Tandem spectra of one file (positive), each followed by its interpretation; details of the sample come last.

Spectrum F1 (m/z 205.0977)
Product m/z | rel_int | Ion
118.0658 | 0.14 | C8H8N+ (C3H5NO2 lost)
135.9464 | 0.09 | 
146.0609 | 0.19 | 
156.9848 | 0.06 | 
158.0032 | 0.09 | 
159.0923 | 0.05 | C10H11N2+ (CH2O2 lost)
162.9978 | 0.09 | 
163.9348 | 0.08 | 
165.0101 | 0.08 | 
167.1018 | 0.07 | 
170.0421 | 0.09 | 
171.0630 | 0.12 | 
188.0455 | 0.07 | 
188.0703 | 1.00 | C11H10NO2+ (NH3 lost)
197.8926 | 0.09 | 
ID: Likely formula C11H12N2O2 ([M+H]+, ion C11H13N2O2+). (p = 0.91). RT = 108 s.
Candidates for C11H12N2O2 [M+H]+, with the chance of each: 2-(1H-indol-3-ylmethylamino)acetic acid, O=C(O)CNCc1c[nH]c2ccccc12 (16%) | Tryptophan, NC(Cc1c[nH]c2ccccc12)C(=O)O (9%) | something else (75%)

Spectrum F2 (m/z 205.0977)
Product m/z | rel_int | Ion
118.0640 | 0.11 | C8H8N+ (C3H5NO2 lost)
142.0667 | 0.03 | 
143.0722 | 0.08 | 
144.0803 | 0.08 | C10H10N+ (CH3NO2 lost)
146.0609 | 0.38 | 
159.0935 | 0.07 | 
170.0605 | 0.03 | C11H8NO+ (H2O + NH3 lost)
188.0707 | 1.00 | C11H10NO2+ (NH3 lost)
205.0993 | 0.07 | 
ID: Tryptophan, C11H12N2O2, [M+H]+, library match (level 2). SMILES NC(Cc1c[nH]c2ccccc12)C(=O)O Ambiguous: O=C(O)CNCc1c[nH]c2ccccc12 fits too. Belongs to Organoheterocyclic compounds > Indoles and derivatives. RT = 111 s

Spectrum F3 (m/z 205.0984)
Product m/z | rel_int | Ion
118.0659 | 0.08 | C8H8N+ (C3H5NO2 lost)
132.0821 | 0.04 | 
144.0806 | 0.06 | C10H10N+ (CH3NO2 lost)
146.0605 | 0.25 | C9H8NO+ (C2H5NO lost)
159.0926 | 0.09 | 
188.0712 | 1.00 | C11H10NO2+ (NH3 lost)
189.0743 | 0.07 | 
205.0980 | 0.12 | precursor
ID: Neutral formula C11H12N2O2 ([M+H]+); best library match Tryptophan, SMILES NC(Cc1c[nH]c2ccccc12)C(=O)O. The spectrum does not separate it from O=C(O)CNCc1c[nH]c2ccccc12. (Indoles and derivatives). RT = 114 s

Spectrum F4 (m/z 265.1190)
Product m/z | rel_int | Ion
77.0385 | 0.04 | 
84.0458 | 0.09 | 
87.0979 | 0.04 | 
91.0548 | 0.13 | C7H7+ (C6H10N2O4 lost)
92.0557 | 0.03 | 
120.0809 | 0.22 | 
121.0842 | 0.04 | 
129.0647 | 0.10 | C5H9N2O2+ (C8H8O2 lost)
130.0502 | 1.00 | C5H8NO3+ (C8H9NO lost)
131.0489 | 0.05 | 
132.0556 | 0.04 | 
134.9873 | 0.05 | 
136.0511 | 0.03 | 
136.0731 | 0.05 | 
147.0549 | 0.04 | 
147.0774 | 0.17 | 
247.1079 | 0.09 | C13H15N2O3+ (H2O lost)
248.0897 | 0.04 | C13H14NO4+ (NH3 lost)
265.1192 | 0.21 | precursor
ID: Formula C13H16N2O4, ion [M+H]+. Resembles Phenylacetylglutamine (NC(=O)CCC(NC(=O)Cc1ccccc1)C(=O)O) but not peak for peak; possibly an isomer. RT = 137 s

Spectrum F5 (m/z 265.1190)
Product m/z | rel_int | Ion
84.0442 | 0.15 | C4H6NO+ (C9H11NO3 lost)
91.0541 | 0.11 | C7H7+ benzyl/tropylium
101.0722 | 0.05 | 
120.0813 | 0.13 | 
129.0651 | 0.09 | C5H9N2O2+ (C8H8O2 lost)
130.0502 | 1.00 | C5H8NO3+ (piece *C(CCC(N)=O)C(=O)O)
131.0551 | 0.04 | 
136.0761 | 0.16 | C8H10NO+ (piece *NC(=O)Cc1ccccc1)
147.0771 | 0.11 | C5H11N2O3+ (piece *NC(CCC(N)=O)C(=O)O)
248.0893 | 0.07 | 
265.1155 | 0.17 | precursor
ID: [M+H]+, C13H16N2O4, C(CCC(N)=O)(NC(=O)Cc1ccccc1)C(=O)O, Phenylacetylglutamine [level 2]. RT = 138 s

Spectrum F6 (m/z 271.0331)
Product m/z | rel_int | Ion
92.0501 | 0.20 | C6H6N+ (piece *c1ccc(N)cc1)
108.0442 | 0.22 | C6H6NO+ (C3H5N3OS2 lost)
156.0123 | 1.00 | 
157.0150 | 0.14 | 
271.0317 | 0.44 | precursor
ID: Level 2: sulfamethizole | C9H10N4O2S2 | [M+H]+ | Cc1nnc(NS(=O)(=O)c2ccc(N)cc2)s1. RT = 156 s

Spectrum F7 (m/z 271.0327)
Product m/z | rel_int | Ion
92.0501 | 0.10 | C6H6N+ (piece *c1ccc(N)cc1)
108.0446 | 0.13 | C6H6NO+ (C3H5N3OS2 lost)
116.0280 | 0.06 | C3H6N3S+ (C6H5NO2S lost)
156.0120 | 1.00 | C6H6NO2S+ (piece *S(=O)(=O)c1ccc(N)cc1)
157.0150 | 0.07 | 
271.0319 | 0.55 | precursor
ID: [M+H]+ of sulfamethizole (C9H10N4O2S2); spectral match. Cc1nnc(NS(=O)(=O)c2ccc(N)cc2)s1. (Benzenoids / Benzene and substituted derivatives). RT = 157 s

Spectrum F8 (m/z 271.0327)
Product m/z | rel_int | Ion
92.0500 | 0.13 | C6H6N+ (piece *c1ccc(N)cc1)
108.0450 | 0.16 | C6H6NO+ (C3H5N3OS2 lost)
116.0281 | 0.04 | C3H6N3S+ (C6H5NO2S lost)
156.0120 | 1.00 | C6H6NO2S+ (piece *S(=O)(=O)c1ccc(N)cc1)
157.0132 | 0.10 | 
158.0088 | 0.03 | C6H8NS2+ (C3H3N3O2 lost)
271.0319 | 0.56 | precursor
ID: Neutral formula C9H10N4O2S2 ([M+H]+); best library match sulfamethizole, SMILES Cc1nnc(NS(=O)(=O)c2ccc(N)cc2)s1. (Benzene and substituted derivatives). RT = 158 s

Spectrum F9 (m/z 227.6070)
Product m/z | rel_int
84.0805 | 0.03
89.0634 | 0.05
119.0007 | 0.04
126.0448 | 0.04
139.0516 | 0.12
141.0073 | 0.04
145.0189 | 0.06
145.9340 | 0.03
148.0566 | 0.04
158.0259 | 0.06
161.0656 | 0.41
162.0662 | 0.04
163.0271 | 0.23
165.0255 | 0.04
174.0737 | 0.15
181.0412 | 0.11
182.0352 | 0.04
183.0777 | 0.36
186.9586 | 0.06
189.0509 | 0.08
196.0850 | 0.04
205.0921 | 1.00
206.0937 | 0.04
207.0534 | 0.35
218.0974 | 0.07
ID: Not annotated. RT = 163 s

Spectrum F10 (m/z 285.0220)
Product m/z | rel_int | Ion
80.0505 | 0.04 | 
92.0499 | 0.16 | C6H6N+ (C4H4ClN3O2S lost)
93.0508 | 0.04 | 
108.0455 | 0.29 | 
120.0578 | 0.03 | 
129.0531 | 0.03 | 
156.0125 | 1.00 | 
157.0152 | 0.05 | 
285.0215 | 0.47 | precursor
ID: C10H9ClN4O2S, [M+H]+: Sulfachloropyridazine or an isomer (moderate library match). Nc1ccc(S(=O)(=O)Nc2ccc(Cl)nn2)cc1 The isomer Sulfaclozine (Nc1ccc(S(=O)(=O)Nc2cncc(Cl)n2)cc1) fits about as well. Belongs to Benzenoids / Benzene and substituted derivatives. RT = 173 s

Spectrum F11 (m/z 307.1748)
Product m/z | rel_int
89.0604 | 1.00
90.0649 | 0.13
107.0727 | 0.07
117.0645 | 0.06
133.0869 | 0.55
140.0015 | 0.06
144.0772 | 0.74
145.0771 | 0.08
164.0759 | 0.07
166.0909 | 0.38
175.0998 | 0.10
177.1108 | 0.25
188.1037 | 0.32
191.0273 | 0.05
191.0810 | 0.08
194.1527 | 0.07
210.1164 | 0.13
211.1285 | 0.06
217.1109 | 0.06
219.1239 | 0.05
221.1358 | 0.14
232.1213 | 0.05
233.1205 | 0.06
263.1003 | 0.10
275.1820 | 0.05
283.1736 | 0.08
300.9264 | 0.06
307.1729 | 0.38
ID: Not annotated. RT = 182 s

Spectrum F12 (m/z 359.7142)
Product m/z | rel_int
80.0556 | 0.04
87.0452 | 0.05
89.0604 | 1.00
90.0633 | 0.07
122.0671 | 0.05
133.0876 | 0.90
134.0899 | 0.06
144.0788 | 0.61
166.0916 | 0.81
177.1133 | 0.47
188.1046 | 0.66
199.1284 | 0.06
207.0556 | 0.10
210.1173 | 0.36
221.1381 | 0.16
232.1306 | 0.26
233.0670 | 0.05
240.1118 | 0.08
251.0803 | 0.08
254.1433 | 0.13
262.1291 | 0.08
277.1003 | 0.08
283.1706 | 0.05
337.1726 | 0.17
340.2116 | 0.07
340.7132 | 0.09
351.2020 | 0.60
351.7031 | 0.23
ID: No confident match or formula. RT = 192 s

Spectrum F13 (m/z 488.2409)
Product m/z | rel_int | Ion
213.1047 | 0.04 | 
227.1099 | 0.03 | 
245.1294 | 0.04 | 
270.1049 | 0.03 | 
285.1259 | 0.06 | 
317.1561 | 0.08 | 
345.1446 | 1.00 | C18H21N2O5+ (C7H13NO2 lost)
346.1472 | 0.23 | 
349.1400 | 0.04 | C17H21N2O6+ (C8H13NO lost)
470.2317 | 0.09 | 
488.2395 | 0.41 | precursor
ID: Ion formula C25H34N3O7+; adduct and structure open. (p = 0.96). RT = 221 s

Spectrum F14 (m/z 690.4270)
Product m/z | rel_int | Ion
89.0604 | 0.13 | C4H9O2+
117.0906 | 0.03 | C6H13O2+
125.0975 | 0.05 | 
131.0668 | 0.05 | 
133.0876 | 0.18 | 
153.1250 | 0.03 | 
177.1139 | 0.12 | C11H15NO+•
197.1197 | 0.05 | 
215.0975 | 0.03 | 
215.1288 | 0.71 | C14H17NO+•
216.1339 | 0.07 | 
217.1303 | 0.05 | 
259.1562 | 0.14 | C16H21NO2+•
303.1785 | 0.11 | C15H27O6+
321.0421 | 0.03 | 
347.2038 | 0.08 | C17H31O7+
425.7240 | 0.04 | 
496.6899 | 0.03 | 
597.1645 | 0.03 | 
604.8611 | 0.04 | 
613.7323 | 0.03 | 
626.7082 | 0.03 | 
655.3994 | 0.08 | 
656.3938 | 0.05 | 
673.3398 | 0.04 | 
673.4026 | 0.04 | C31H61O15+ (NH3 lost)
674.4110 | 0.06 | 
690.4301 | 1.00 | precursor
ID: Ion formula C31H64NO15+; adduct and structure open. (p = 0.99). RT = 241 s

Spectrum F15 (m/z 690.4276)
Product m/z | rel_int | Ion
89.0619 | 0.16 | 
102.0650 | 0.03 | 
125.0945 | 0.03 | 
133.0863 | 0.13 | C6H13O3+
215.1291 | 0.61 | C14H17NO+•
216.1339 | 0.13 | 
217.1398 | 0.05 | 
221.1440 | 0.07 | 
259.1547 | 0.12 | C13H23O5+
260.1613 | 0.04 | 
274.7043 | 0.03 | 
285.1825 | 0.04 | C19H25O2+
303.1812 | 0.15 | C15H27O6+
365.1716 | 0.03 | C23H25O4+
373.2490 | 0.03 | 
417.2451 | 0.03 | 
520.9171 | 0.03 | 
523.3135 | 0.04 | 
571.1683 | 0.04 | 
622.0276 | 0.03 | 
655.3908 | 0.09 | C31H59O14+ (H2O + NH3 lost)
656.3865 | 0.04 | C30H58NO14+ (CH6O lost)
673.3997 | 0.18 | C31H61O15+ (NH3 lost)
673.5075 | 0.03 | 
674.3930 | 0.05 | C30H60NO15+ (CH4 lost)
675.3902 | 0.03 | 
688.3887 | 0.04 | 
690.4244 | 1.00 | precursor
ID: Ion formula C31H64NO15+; adduct and structure open. (p = 0.95). RT = 242 s

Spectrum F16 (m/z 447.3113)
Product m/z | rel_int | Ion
121.1018 | 0.10 | C9H13+
133.0997 | 0.06 | 
137.0972 | 0.06 | 
143.0868 | 0.06 | 
145.1023 | 0.08 | 
147.1177 | 0.06 | 
163.1140 | 0.06 | 
167.1068 | 0.07 | C10H15O2+
171.1161 | 0.08 | C13H15+
173.1347 | 0.09 | 
179.1068 | 0.27 | C11H15O2+
185.1328 | 0.08 | C14H17+
211.1469 | 0.06 | C16H19+
221.1306 | 0.06 | C17H17+
257.1542 | 0.37 | C17H21O2+ (C10H22O3 lost)
271.1726 | 0.13 | 
271.2096 | 0.06 | 
285.2151 | 0.10 | 
299.2055 | 0.07 | 
375.2746 | 0.09 | 
393.2802 | 0.54 | C27H37O2+ (3 H2O lost)
394.2834 | 0.18 | 
411.2890 | 1.00 | C27H39O3+ (2 H2O lost)
412.2971 | 0.35 | C27H40O3+•
413.2942 | 0.09 | 
429.3002 | 0.58 | C27H41O4+ (H2O lost)
430.3079 | 0.17 | C27H42O4+•
447.3077 | 0.16 | precursor
ID: Likely formula C27H42O5 ([M+H]+, ion C27H43O5+). (p = 0.84). RT = 270 s.
Candidates for C27H42O5 [M+H]+, with the chance of each: CC(CCC(=O)O)C1CCC2(C)C3C(=O)CC4C(C)(C)C(O)CCC4(C)C3C(=O)CC12C (43%) | something else (57%)

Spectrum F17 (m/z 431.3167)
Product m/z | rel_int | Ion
143.0846 | 0.07 | C11H11+
147.1148 | 0.05 | 
157.1057 | 0.07 | 
159.1196 | 0.08 | 
171.1167 | 0.06 | C13H15+
190.0517 | 0.05 | 
196.1295 | 0.05 | 
207.1370 | 0.07 | C13H19O2+
215.1736 | 0.05 | 
237.1433 | 0.05 | 
247.1643 | 0.06 | 
259.1674 | 0.07 | C17H23O2+ (C10H20O2 lost)
267.1823 | 0.05 | 
279.2103 | 0.06 | 
285.1940 | 0.09 | 
295.2050 | 0.06 | 
319.1769 | 0.05 | 
352.2331 | 0.05 | 
377.2867 | 0.09 | 
393.2863 | 0.05 | 
394.2852 | 0.05 | 
395.2962 | 0.38 | C27H39O2+ (2 H2O lost)
396.2965 | 0.10 | 
412.3116 | 0.06 | 
413.3046 | 1.00 | C27H41O3+ (H2O lost)
414.3098 | 0.41 | 
415.3192 | 0.06 | 
431.3170 | 0.28 | precursor
ID: Ion formula C27H43O4+; adduct and structure open. (p = 0.96). RT = 275 s

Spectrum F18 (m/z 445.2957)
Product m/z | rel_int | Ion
83.0473 | 0.07 | 
133.0645 | 0.06 | C9H9O+
133.1003 | 0.09 | C10H13+
151.1105 | 0.05 | C10H15O+
157.1016 | 0.06 | C12H13+
169.1003 | 0.05 | C13H13+
171.1188 | 0.06 | 
179.1090 | 0.17 | 
183.1113 | 0.05 | 
189.1237 | 0.06 | 
209.1546 | 0.05 | 
211.1459 | 0.08 | 
217.1564 | 0.05 | 
238.1494 | 0.05 | 
257.1528 | 0.26 | C17H21O2+ (C10H20O3 lost)
258.1534 | 0.09 | 
275.1620 | 0.06 | C17H23O3+ (C10H18O2 lost)
283.2015 | 0.13 | 
285.1831 | 0.09 | C19H25O2+ (C8H16O3 lost)
309.2173 | 0.05 | 
391.2632 | 0.16 | C27H35O2+ (3 H2O lost)
392.2562 | 0.07 | 
409.2744 | 1.00 | C27H37O3+ (2 H2O lost)
410.2756 | 0.08 | 
411.2791 | 0.09 | 
427.2881 | 0.30 | 
428.2902 | 0.15 | 
445.2989 | 0.06 | precursor
ID: Ion formula C27H41O5+; adduct and structure open. (p = 0.97). RT = 286 s

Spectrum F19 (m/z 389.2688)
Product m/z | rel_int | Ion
143.0848 | 0.05 | C11H11+
145.1028 | 0.25 | 
147.1178 | 0.22 | 
148.1201 | 0.08 | 
157.0993 | 0.06 | 
159.1180 | 0.05 | 
161.1325 | 0.07 | C12H17+
185.1320 | 0.08 | C14H17+
199.1476 | 0.17 | C15H19+ (C9H18O4 lost)
201.1633 | 0.07 | C15H21+ (C9H16O4 lost)
209.1342 | 0.06 | 
211.1487 | 0.07 | C16H19+ (C8H18O4 lost)
213.1658 | 0.16 | 
229.1600 | 0.06 | 
231.1773 | 0.05 | 
245.1528 | 0.07 | C16H21O2+ (C8H16O2 lost)
307.2405 | 0.09 | C23H31+ (CH6O4 lost)
309.2568 | 0.17 | C23H33+ (CH4O4 lost)
325.2523 | 0.68 | C23H33O+ (CH2O2 + H2O lost)
326.2584 | 0.20 | 
335.2409 | 0.06 | 
353.2472 | 0.21 | C24H33O2+ (2 H2O lost)
354.2534 | 0.06 | 
355.2607 | 0.16 | 
371.2587 | 1.00 | C24H35O3+ (H2O lost)
372.2621 | 0.28 | 
373.2725 | 0.14 | 
389.2701 | 0.10 | precursor
ID: Ion formula C24H37O4+; adduct and structure open. Likely class: Steroids and steroid derivatives. (p = 1.00). RT = 309 s

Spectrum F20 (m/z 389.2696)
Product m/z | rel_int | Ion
133.1015 | 0.03 | 
145.1027 | 0.07 | 
147.1173 | 0.13 | C11H15+
197.1333 | 0.04 | 
199.1492 | 0.05 | 
211.1495 | 0.04 | 
213.1657 | 0.06 | 
307.2440 | 0.06 | 
325.2534 | 0.40 | C23H33O+ (CH2O2 + H2O lost)
326.2579 | 0.10 | 
335.2383 | 0.06 | C24H31O+ (3 H2O lost)
353.2473 | 0.19 | C24H33O2+ (2 H2O lost)
354.2510 | 0.06 | 
371.2584 | 1.00 | C24H35O3+ (H2O lost)
372.2618 | 0.26 | 
373.2694 | 0.04 | 
389.2690 | 0.10 | precursor
ID: Ion formula C24H37O4+; adduct and structure open. (p = 1.00). RT = 309 s

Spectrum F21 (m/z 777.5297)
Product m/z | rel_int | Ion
145.1004 | 0.04 | C11H13+
147.1179 | 0.10 | 
213.1639 | 0.05 | C16H21+
307.2411 | 0.06 | C23H31+
325.2545 | 0.42 | 
326.2565 | 0.09 | 
335.2407 | 0.07 | C17H35O6+
353.2481 | 0.17 | C24H33O2+
371.2586 | 1.00 | C24H35O3+
372.2634 | 0.28 | 
373.2661 | 0.04 | 
389.2692 | 0.83 | C24H37O4+
390.2730 | 0.24 | 
391.2770 | 0.07 | 
ID: Ion formula C48H73O8+; adduct and structure open. Likely class: Steroids and steroid derivatives. (p = 1.00). RT = 311 s

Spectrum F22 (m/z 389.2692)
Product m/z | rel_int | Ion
145.1017 | 0.07 | C11H13+
147.1178 | 0.13 | 
161.1329 | 0.03 | 
199.1491 | 0.04 | 
211.1487 | 0.03 | 
213.1645 | 0.03 | 
307.2422 | 0.05 | C23H31+ (CH6O4 lost)
325.2531 | 0.43 | C23H33O+ (CH2O2 + H2O lost)
326.2570 | 0.07 | 
335.2383 | 0.06 | C24H31O+ (3 H2O lost)
353.2481 | 0.16 | C24H33O2+ (2 H2O lost)
354.2506 | 0.04 | 
371.2589 | 1.00 | C24H35O3+ (H2O lost)
372.2613 | 0.23 | 
373.2667 | 0.03 | 
389.2684 | 0.07 | precursor
ID: Ion formula C24H37O4+; adduct and structure open. Likely class: Steroids and steroid derivatives. (p = 1.00). RT = 311 s

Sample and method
Species: Homo sapiens
Mass spectrometer: maXis
Preparation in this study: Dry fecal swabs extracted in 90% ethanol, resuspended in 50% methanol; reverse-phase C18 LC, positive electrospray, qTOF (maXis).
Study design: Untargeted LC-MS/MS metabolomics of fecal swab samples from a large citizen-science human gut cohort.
Material: feces
Clinical group: unhealthy (not otherwise specified)
Extract: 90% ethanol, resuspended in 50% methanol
Dataset: AmericanGut3K dataset
